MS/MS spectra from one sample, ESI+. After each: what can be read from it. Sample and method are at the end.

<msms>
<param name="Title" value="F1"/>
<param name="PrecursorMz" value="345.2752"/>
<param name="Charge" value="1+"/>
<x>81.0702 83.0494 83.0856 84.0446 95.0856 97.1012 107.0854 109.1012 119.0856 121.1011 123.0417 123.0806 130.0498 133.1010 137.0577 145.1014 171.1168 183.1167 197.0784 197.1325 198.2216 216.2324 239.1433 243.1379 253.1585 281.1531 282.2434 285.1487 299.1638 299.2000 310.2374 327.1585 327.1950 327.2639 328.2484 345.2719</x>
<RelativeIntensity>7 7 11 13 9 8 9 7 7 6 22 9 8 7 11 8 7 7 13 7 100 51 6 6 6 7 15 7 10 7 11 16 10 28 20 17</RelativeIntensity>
<label>"C6H9+" "C5H7O+" "C6H11+" "C4H6NO+" "C7H11+" "C7H13+" "C8H11+" "C8H13+" "C9H11+" "C9H13+" "" "" "C5H8NO3+" "C10H13+" "" "C11H13+" "C13H15+" "C14H15+" "" "" "C13H28N+" "C13H30NO+" "" "" "" "" "C17H32NO2+ loss of CH5NO2" "" "" "" "C18H32NO3+ loss of H2O + NH3" "" "" "C18H35N2O3+ loss of H2O" "C18H34NO4+ loss of NH3" "C18H37N2O4+ (precursor)"</label>
</msms>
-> Ion C18H37N2O4+, likely [M+H]+ of C18H36N2O4; structure open. Estimated probability 0.81. Elutes at 8.6 min.

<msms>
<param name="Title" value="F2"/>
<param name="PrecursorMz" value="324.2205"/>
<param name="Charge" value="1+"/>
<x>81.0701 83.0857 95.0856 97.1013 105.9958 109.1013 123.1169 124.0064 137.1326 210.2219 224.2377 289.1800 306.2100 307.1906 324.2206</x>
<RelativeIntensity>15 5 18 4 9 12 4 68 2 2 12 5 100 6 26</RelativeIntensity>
<label>"C6H9+" "C6H11+" "C7H11+" "C7H13+" "C2H4NO2S+" "C8H13+" "C9H15+" "C2H6NO3S+" "" "" "C15H30N+ loss of H4O4S" "" "C15H32NO3S+ loss of H2O" "" "C15H34NO4S+ (precursor)"</label>
</msms>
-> Ion C15H34NO4S+, likely [M+H]+ of C15H33NO4S; structure open. Class: Organic sulfonic acids and derivatives. Estimated probability 0.97. Elutes at 8.9 min.
Chance of each structure for C15H33NO4S [M+H]+: CCCCCCCCCCCCC(O)C(N)CS(=O)(=O)O (in silico) (0.13); CC(C)CCCCCCCCCC(O)C(N)CS(=O)(=O)O (in silico) (0.03); not listed (0.84)

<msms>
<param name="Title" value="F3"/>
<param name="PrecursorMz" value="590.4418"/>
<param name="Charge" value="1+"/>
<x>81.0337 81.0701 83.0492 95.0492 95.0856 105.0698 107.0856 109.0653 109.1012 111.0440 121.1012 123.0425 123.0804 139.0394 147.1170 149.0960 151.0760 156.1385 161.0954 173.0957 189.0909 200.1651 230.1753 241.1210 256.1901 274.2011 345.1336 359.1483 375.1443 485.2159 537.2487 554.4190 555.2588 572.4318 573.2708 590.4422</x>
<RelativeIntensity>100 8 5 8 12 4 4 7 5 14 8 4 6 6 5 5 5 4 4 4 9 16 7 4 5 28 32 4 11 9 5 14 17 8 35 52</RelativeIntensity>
<label>"C5H5O+" "C6H9+" "C5H7O+" "C6H7O+" "C7H11+" "C8H9+" "C8H11+" "C7H9O+" "C8H13+" "C6H7O2+" "C9H13+" "" "" "C7H7O3+" "C11H15+" "C10H13O+" "C9H11O2+" "C9H18NO+" "C11H13O+" "C12H13O+" "C12H13O2+" "C11H22NO2+" "C12H24NO3+" "" "C14H26NO3+" "C14H28NO4+" "" "" "" "" "" "" "" "C35H58NO5+ loss of H2O" "" "C35H60NO6+ (precursor)"</label>
</msms>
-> Ion formula C35H60NO6+; adduct and structure open. Estimated probability 0.95. Elutes at 8.5 min.

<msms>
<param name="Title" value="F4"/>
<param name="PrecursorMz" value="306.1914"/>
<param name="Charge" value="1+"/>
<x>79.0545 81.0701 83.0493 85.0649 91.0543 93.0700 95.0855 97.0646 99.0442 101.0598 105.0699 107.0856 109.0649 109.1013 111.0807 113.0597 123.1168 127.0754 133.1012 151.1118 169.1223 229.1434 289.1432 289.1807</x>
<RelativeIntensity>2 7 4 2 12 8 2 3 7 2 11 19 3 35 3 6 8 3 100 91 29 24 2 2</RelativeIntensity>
<label>"" "C6H9+" "" "" "C7H7+" "C7H9+" "" "" "C5H7O2+" "" "C8H9+" "C8H11+" "" "C8H13+" "" "C6H9O2+" "C9H15+" "" "C10H13+" "C10H15O+" "C10H17O2+" "C12H21O4+ loss of C2H7NO2" "" ""</label>
</msms>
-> Ion formula C14H28NO6+; adduct and structure open. Estimated probability 1.00. Elutes at 8.3 min.

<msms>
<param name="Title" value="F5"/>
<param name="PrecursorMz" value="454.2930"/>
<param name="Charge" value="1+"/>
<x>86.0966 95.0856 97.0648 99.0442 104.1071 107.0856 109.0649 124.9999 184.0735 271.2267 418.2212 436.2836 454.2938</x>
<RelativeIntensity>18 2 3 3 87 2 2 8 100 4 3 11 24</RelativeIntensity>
<label>"C5H12N+" "" "" "" "C5H14NO+" "" "" "C2H6O4P+" "C5H15NO4P+" "C16H31O3+" "" "C21H43NO6P+ loss of H2O" "C21H45NO7P+ (precursor)"</label>
</msms>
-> LPC 13:0, C21H44NO7P, [M+H]+; lysophosphatidylcholine by its class-specific fragments. Elutes at 9.3 min.

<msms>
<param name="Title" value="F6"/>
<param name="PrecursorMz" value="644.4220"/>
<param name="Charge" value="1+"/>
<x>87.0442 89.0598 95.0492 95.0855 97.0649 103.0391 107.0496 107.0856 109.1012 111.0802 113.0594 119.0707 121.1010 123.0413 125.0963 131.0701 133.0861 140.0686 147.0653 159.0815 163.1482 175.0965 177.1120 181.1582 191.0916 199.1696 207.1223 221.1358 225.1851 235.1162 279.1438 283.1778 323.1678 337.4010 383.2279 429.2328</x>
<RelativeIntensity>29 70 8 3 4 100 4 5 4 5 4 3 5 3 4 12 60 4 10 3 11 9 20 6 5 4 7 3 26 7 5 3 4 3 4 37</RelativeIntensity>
<label>"C4H7O2+" "C4H9O2+" "C6H7O+" "" "" "C4H7O3+" "" "C8H11+" "" "C7H11O+" "C6H9O2+" "" "C9H13+" "" "" "C6H11O3+" "C6H13O3+" "" "C6H11O4+" "" "C12H19+" "C8H15O4+" "C8H17O4+" "C12H21O+" "C8H15O5+" "" "C9H19O5+" "" "C14H25O2+" "" "C12H23O7+" "" "" "" "" "C18H37O11+"</label>
</msms>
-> Ion C30H62NO13+, likely [M+NH4]+ of C30H58O13; structure open. Estimated probability 0.99. Elutes at 8.6 min.

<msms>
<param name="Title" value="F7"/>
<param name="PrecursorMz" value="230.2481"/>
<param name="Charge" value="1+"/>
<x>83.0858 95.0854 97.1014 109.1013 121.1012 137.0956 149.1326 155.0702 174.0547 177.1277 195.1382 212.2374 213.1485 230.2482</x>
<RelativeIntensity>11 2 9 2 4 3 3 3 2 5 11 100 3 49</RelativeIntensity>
<label>"C6H11+" "" "C7H13+" "" "" "" "" "" "" "" "" "C14H30N+ loss of H2O" "" "C14H32NO+ (precursor)"</label>
</msms>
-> Ion C14H32NO+, likely [M+H]+ of C14H31NO; structure open. Estimated probability 0.95. Elutes at 9.1 min.

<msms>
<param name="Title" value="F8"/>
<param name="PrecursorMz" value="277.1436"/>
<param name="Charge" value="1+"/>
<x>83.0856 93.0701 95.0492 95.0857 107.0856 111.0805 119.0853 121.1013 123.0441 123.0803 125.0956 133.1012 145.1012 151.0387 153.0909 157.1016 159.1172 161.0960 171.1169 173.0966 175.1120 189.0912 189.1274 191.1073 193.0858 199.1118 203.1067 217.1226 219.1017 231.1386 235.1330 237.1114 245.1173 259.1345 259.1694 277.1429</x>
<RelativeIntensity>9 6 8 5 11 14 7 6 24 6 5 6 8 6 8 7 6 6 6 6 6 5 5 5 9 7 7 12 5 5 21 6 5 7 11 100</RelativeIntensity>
<label>"C6H11+" "C7H9+" "C6H7O+" "C7H11+" "C8H11+" "C7H11O+" "C9H11+" "C9H13+" "C7H7O2+" "" "C8H13O+" "C10H13+" "C11H13+" "C8H7O3+" "C9H13O2+" "C12H13+" "C12H15+" "C11H13O+" "C13H15+" "C12H13O+" "C12H15O+" "C12H13O2+ loss of C4H8O2" "C13H17O+ loss of C3H4O3" "C12H15O2+ loss of C4H6O2" "C11H13O3+ loss of C5H8O" "C14H15O+ loss of C2H6O3" "C13H15O2+ loss of C3H6O2" "C14H17O2+ loss of C2H4O2" "C13H15O3+ loss of C3H6O" "C15H19O2+ loss of CH2O2" "C14H19O3+ loss of C2H2O" "C13H17O4+ loss of C3H4" "C15H17O3+ loss of CH4O" "" "" "C16H21O4+ (precursor)"</label>
</msms>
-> Ion formula C16H21O4+; adduct and structure open. Estimated probability 0.99. Elutes at 8.8 min.

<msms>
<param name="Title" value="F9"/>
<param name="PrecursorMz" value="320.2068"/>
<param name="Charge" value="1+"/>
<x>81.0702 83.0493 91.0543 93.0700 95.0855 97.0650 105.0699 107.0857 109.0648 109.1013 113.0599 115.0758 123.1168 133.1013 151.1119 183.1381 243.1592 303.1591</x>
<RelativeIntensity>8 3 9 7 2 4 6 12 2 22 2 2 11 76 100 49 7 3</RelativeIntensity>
<label>"C6H9+" "" "C7H7+" "C7H9+" "" "C6H9O+" "C8H9+" "C8H11+" "" "C8H13+" "" "" "C9H15+" "C10H13+" "C10H15O+" "C11H19O2+" "C13H23O4+ loss of C2H7NO2" ""</label>
</msms>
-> Ion C15H30NO6+, likely [M+NH4]+ of C15H26O6; structure open. Estimated probability 1.00. Elutes at 9.4 min.

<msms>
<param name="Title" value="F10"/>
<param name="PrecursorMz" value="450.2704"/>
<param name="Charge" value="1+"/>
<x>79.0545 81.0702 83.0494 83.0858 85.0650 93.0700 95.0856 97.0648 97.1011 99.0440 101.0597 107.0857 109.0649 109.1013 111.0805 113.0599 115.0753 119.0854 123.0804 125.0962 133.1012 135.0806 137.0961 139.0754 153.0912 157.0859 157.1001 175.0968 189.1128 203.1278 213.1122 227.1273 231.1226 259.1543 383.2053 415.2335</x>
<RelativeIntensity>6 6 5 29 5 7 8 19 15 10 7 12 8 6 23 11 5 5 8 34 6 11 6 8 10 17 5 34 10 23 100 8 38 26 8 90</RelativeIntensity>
<label>"C6H7+" "C6H9+" "C5H7O+" "C6H11+" "C5H9O+" "C7H9+" "C7H11+" "C6H9O+" "C7H13+" "C5H7O2+" "C5H9O2+" "C8H11+" "C7H9O+" "C8H13+" "C7H11O+" "C6H9O2+" "C6H11O2+" "C9H11+" "" "C8H13O+" "C10H13+" "C9H11O+" "C9H13O+" "C8H11O2+" "C9H13O2+" "C8H13O3+" "" "C8H15O4+" "C9H17O4+" "C10H19O4+" "C11H17O4+" "C12H19O4+" "C11H19O5+" "C13H23O5+" "" "C21H35O8+ loss of H2O + NH3"</label>
</msms>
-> Ion C21H40NO9+, likely [M+NH4]+ of C21H36O9; structure open. Estimated probability 0.98. Elutes at 8.9 min.

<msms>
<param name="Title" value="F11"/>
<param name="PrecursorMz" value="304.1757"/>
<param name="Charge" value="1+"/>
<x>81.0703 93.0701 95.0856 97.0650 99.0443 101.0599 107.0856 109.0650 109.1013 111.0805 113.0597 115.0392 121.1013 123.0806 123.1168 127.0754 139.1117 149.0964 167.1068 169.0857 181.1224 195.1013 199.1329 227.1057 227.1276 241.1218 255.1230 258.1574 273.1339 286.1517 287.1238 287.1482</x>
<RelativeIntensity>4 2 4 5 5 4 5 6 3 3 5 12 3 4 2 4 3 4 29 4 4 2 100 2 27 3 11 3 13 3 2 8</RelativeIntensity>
<label>"C6H9+" "" "" "C6H9O+" "C5H7O2+" "" "C8H11+" "C7H9O+" "" "" "C6H9O2+" "C5H7O3+" "" "" "" "C7H11O2+" "" "" "C10H15O2+" "" "" "" "C11H19O3+" "" "C12H19O4+ loss of C2H7NO2" "" "C13H19O5+ loss of CH7NO" "" "C13H21O6+ loss of CH5N" "" "" "C14H23O6+ loss of NH3"</label>
</msms>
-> Ion C14H26NO6+, likely [M+NH4]+ of C14H22O6; structure open. Estimated probability 0.99. Elutes at 9.1 min.

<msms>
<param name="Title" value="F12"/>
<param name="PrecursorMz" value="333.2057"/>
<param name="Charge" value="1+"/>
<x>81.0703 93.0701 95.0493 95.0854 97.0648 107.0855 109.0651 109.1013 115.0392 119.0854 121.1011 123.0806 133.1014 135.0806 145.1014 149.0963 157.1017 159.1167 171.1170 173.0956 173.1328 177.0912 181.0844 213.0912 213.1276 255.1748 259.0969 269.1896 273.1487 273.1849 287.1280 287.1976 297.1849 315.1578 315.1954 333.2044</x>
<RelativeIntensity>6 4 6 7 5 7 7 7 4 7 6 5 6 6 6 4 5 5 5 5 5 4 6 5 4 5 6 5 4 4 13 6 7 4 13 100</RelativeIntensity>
<label>"C6H9+" "C7H9+" "C6H7O+" "C7H11+" "C6H9O+" "C8H11+" "C7H9O+" "C8H13+" "C5H7O3+" "C9H11+" "C9H13+" "" "C10H13+" "C9H11O+" "C11H13+" "C10H13O+" "C12H13+" "C12H15+" "C13H15+" "C12H13O+" "C13H17+" "C11H13O2+" "" "" "C15H17O+" "C18H23O+ loss of C2H6O3" "" "C19H25O+ loss of CH2O2 + H2O" "C17H21O3+ loss of C3H8O" "C18H25O2+ loss of C2H4O2" "" "" "C20H25O2+ loss of 2 H2O" "" "C20H27O3+ loss of H2O" "C20H29O4+ (precursor)"</label>
</msms>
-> Ion formula C20H29O4+; adduct and structure open. Estimated probability 1.00. Elutes at 9.5 min.

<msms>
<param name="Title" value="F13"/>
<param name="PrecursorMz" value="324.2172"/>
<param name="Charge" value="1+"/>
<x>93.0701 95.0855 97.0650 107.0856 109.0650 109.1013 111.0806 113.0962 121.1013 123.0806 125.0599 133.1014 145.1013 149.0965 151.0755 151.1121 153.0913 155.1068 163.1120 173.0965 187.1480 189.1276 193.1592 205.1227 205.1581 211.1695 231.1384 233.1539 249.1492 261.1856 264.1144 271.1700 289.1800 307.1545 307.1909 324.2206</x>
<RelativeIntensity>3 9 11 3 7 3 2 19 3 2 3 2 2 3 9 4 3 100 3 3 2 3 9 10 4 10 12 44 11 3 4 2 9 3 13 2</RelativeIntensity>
<label>"" "C7H11+" "C6H9O+" "" "C7H9O+" "" "" "C7H13O+" "" "" "" "" "" "" "C9H11O2+" "" "" "C9H15O2+" "" "" "" "" "C13H21O+" "C13H17O2+" "C14H21O+" "C13H23O2+" "C15H19O2+ loss of C3H11NO2" "C15H21O2+ loss of C3H9NO2" "C15H21O3+ loss of C3H9NO" "" "" "" "C18H25O3+ loss of H2O + NH3" "" "C18H27O4+ loss of NH3" "C18H30NO4+ (precursor)"</label>
</msms>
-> Ion C18H30NO4+, likely [M+NH4]+ of C18H26O4; structure open. Estimated probability 0.94. Elutes at 9.3 min.

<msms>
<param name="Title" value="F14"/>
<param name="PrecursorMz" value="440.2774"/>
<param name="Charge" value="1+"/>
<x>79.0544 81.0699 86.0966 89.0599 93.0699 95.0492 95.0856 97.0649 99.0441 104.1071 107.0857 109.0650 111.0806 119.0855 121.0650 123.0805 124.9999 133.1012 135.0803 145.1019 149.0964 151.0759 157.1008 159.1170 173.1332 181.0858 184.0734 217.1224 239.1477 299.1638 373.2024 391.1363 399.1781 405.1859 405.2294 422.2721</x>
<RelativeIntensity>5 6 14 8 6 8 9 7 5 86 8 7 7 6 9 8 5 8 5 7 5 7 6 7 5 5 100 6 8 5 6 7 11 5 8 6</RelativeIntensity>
<label>"C6H7+" "C6H9+" "C5H12N+" "C4H9O2+" "C7H9+" "C6H7O+" "C7H11+" "C6H9O+" "C5H7O2+" "C5H14NO+" "C8H11+" "C7H9O+" "C7H11O+" "C9H11+" "C8H9O+" "" "C2H6O4P+" "C10H13+" "C9H11O+" "C11H13+" "C10H13O+" "C9H11O2+" "C12H13+" "C12H15+" "C13H17+" "C10H13O3+" "C5H15NO4P+" "C14H17O2+" "" "" "" "" "" "" "" ""</label>
</msms>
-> Lipid: LPC 12:0 (C20H42NO7P, [M+H]+). Elutes at 8.8 min.

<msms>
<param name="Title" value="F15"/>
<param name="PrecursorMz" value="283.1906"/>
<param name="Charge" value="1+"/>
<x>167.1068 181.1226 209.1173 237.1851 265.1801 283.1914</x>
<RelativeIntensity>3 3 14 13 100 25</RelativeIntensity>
<label>"" "" "C12H17O3+ loss of C4H10O" "C15H25O2+ loss of CH2O2" "C16H25O3+ loss of H2O" "C16H27O4+ (precursor)"</label>
</msms>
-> Ion C16H27O4+, likely [M+H]+ of C16H26O4; structure open. Estimated probability 0.94. Elutes at 8.5 min.

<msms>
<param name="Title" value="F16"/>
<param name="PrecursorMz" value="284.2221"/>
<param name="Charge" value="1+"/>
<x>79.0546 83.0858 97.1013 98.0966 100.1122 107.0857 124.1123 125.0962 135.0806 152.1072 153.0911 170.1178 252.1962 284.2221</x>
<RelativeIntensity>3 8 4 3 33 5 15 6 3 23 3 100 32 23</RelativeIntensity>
<label>"" "C6H11+" "" "" "C6H14N+" "C8H11+" "C8H14N+" "C8H13O+" "" "C9H14NO+" "" "C9H16NO2+" "C15H26NO2+ loss of CH4O" "C16H30NO3+ (precursor)"</label>
</msms>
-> Ion C16H30NO3+, likely [M+H]+ of C16H29NO3; structure open. Estimated probability 0.97. Elutes at 9.3 min.

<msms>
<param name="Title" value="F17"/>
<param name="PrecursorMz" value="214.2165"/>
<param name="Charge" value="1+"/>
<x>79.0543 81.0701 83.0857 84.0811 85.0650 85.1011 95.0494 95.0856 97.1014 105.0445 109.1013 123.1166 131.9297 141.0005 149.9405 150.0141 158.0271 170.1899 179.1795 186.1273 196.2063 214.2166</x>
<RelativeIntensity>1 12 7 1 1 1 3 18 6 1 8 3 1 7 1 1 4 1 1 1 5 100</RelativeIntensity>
<label>"" "C6H9+" "C6H11+" "" "C5H9O+" "C6H13+" "" "C7H11+" "C7H13+" "" "C8H13+" "" "" "" "" "" "" "" "" "" "C13H26N+ loss of H2O" "C13H28NO+ (precursor)"</label>
</msms>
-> Ion formula C13H28NO+; adduct and structure open. Estimated probability 1.00. Elutes at 8.8 min.

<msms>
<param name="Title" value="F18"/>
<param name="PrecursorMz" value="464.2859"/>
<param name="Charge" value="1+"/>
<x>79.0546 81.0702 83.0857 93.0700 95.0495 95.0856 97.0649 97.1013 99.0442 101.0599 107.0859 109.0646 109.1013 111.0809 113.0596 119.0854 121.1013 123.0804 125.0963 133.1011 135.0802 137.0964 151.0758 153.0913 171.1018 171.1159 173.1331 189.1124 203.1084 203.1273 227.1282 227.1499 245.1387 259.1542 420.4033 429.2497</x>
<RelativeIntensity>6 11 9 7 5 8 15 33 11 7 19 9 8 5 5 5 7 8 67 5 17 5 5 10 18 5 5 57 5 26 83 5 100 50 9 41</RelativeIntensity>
<label>"C6H7+" "C6H9+" "C6H11+" "C7H9+" "C6H7O+" "C7H11+" "C6H9O+" "C7H13+" "C5H7O2+" "C5H9O2+" "C8H11+" "C7H9O+" "C8H13+" "C7H11O+" "C6H9O2+" "C9H11+" "C9H13+" "" "C8H13O+" "C10H13+" "C9H11O+" "C9H13O+" "C9H11O2+" "C9H13O2+" "C9H15O3+" "" "C13H17+" "C9H17O4+" "" "C10H19O4+" "C12H19O4+" "" "C12H21O5+" "C13H23O5+" "" "C22H37O8+ loss of H2O + NH3"</label>
</msms>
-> Ion C22H42NO9+, likely [M+NH4]+ of C22H38O9; structure open. Estimated probability 0.98. Elutes at 9.2 min.
Chance of each structure for C22H38O9 [M+NH4]+: COC(=O)CCCCCCCC(=O)OCC(O)COC(=O)CCCCCCCC(=O)O (in silico) (0.05); COC(=O)CCCCCCCC(=O)OC(CO)COC(=O)CCCCCCCC(=O)O (in silico) (0.04); COC(=O)CCCCCCCC(=O)OCC(CO)OC(=O)CCCCCCCC(=O)O (in silico) (0.04); not listed (0.87)

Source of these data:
Source given for the study: environmental samples
MS platform: Q Exactive
Run details: time: initial; extract: PPL solid-phase extraction, methanol eluate; material: seawater dissolved organic matter extract; setting: dark incubation experiment
Title: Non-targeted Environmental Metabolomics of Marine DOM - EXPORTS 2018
